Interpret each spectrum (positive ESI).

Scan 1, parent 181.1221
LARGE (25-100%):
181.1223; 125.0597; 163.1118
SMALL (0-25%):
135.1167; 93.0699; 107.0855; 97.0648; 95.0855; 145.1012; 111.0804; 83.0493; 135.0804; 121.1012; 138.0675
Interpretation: Ion C11H17O2+, likely [M+H]+ of C11H16O2; structure open. RT 11.8 min.
Peak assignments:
  181.1223: C11H17O2+ precursor
  163.1118: C11H15O+ (loss of H2O)
  145.1012: C11H13+ (loss of 2 H2O)
  135.1167: C10H15+ (loss of CH2O2)
  135.0804: C9H11O+ (loss of C2H6O)
  125.0597: C7H9O2+ (loss of C4H8)
  121.1012: C9H13+ (loss of C2H4O2)
  111.0804: C7H11O+ (loss of C4H6O)
  107.0855: C8H11+ (loss of C3H6O2)
  97.0648: C6H9O+ (loss of C5H8O)
  95.0855: C7H11+ (loss of C4H6O2)
  93.0699: C7H9+ (loss of C4H8O2)
  83.0493: C5H7O+ (loss of C6H10O)

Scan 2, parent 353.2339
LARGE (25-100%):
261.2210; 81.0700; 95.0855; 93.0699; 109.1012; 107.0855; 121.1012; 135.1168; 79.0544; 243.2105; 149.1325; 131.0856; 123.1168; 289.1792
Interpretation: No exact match. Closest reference: Protolichesterinic acid, C=C1C(=O)OC(CCCCCCCCCCCCC)C1C(=O)O ([M+H]+ 325.2373), shifted by +27.9949 (+CO). (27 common, 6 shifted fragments) That gives C20H32O5 ([M+H]+). The formula is firmer than the structure. RT 11.9 min.
Peak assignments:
  261.2210: C18H29O+ (loss of C2H4O4)
  243.2105: C18H27+
  149.1325: C11H17+
  135.1168: C10H15+
  131.0856: C10H11+
  121.1012: C9H13+
  109.1012: C8H13+
  107.0855: C8H11+
  95.0855: C7H11+
  93.0699: C7H9+
  81.0700: C6H9+
  79.0544: C6H7+

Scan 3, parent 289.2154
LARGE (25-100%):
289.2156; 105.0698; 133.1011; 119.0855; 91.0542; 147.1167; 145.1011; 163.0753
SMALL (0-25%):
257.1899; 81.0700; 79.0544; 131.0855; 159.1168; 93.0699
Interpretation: Composition C19H29O2+; not identified further. RT 11.9 min.
Peak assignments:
  289.2156: C19H29O2+ precursor
  257.1899: C18H25O+ (loss of CH4O)
  163.0753: C10H11O2+
  159.1168: C12H15+
  147.1167: C11H15+
  145.1011: C11H13+
  133.1011: C10H13+
  131.0855: C10H11+
  119.0855: C9H11+
  105.0698: C8H9+
  93.0699: C7H9+
  91.0542: C7H7+
  81.0700: C6H9+
  79.0544: C6H7+

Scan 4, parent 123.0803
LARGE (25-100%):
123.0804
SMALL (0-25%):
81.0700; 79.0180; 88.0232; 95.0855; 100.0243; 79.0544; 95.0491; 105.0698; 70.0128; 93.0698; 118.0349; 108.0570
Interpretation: Ion C8H11O+, likely [M+H]+ of C8H10O; structure open. RT 11.9 min.
Candidates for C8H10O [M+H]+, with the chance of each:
  4-Ethylphenol, CCc1ccc(O)cc1, p=13%
  1-Phenylethanol, CC(O)c1ccccc1, p=5%
  2-Methylbenzyl alcohol, Cc1ccccc1CO, p=4%
  2,6-Xylenol, Cc1cccc(C)c1O, p=3%
  other, p=75%
Peak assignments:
  123.0804: C8H11O+ precursor
  105.0698: C8H9+ (loss of H2O)
  95.0855: C7H11+ (loss of CO)
  95.0491: C6H7O+ (loss of C2H4)
  93.0698: C7H9+ (loss of CH2O)
  81.0700: C6H9+ (loss of C2H2O)
  79.0544: C6H7+ (loss of C2H4O)
  79.0180: C5H3O+ (loss of C3H8)

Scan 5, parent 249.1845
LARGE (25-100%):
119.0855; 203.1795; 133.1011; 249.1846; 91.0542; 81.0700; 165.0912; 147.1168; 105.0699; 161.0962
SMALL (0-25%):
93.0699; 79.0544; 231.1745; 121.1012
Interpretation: Composition C16H25O2+; not identified further. RT 11.9 min.
Peak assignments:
  249.1846: C16H25O2+ precursor
  231.1745: C16H23O+ (loss of H2O)
  203.1795: C15H23+ (loss of CH2O2)
  165.0912: C10H13O2+ (loss of C6H12)
  161.0962: C11H13O+ (loss of C5H12O)
  147.1168: C11H15+
  133.1011: C10H13+
  121.1012: C9H13+
  119.0855: C9H11+
  105.0699: C8H9+
  93.0699: C7H9+
  91.0542: C7H7+
  81.0700: C6H9+
  79.0544: C6H7+

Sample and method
Sample origin: Solanum lycopersicum
MS platform: Q Exactive
Sample metadata: time: 1 days post planting; material: Seedling; extract: methanol-water (1:1); method: Scherzo column, positive ESI, Q Exactive
Project: Tomato Endophyte Positive Mode
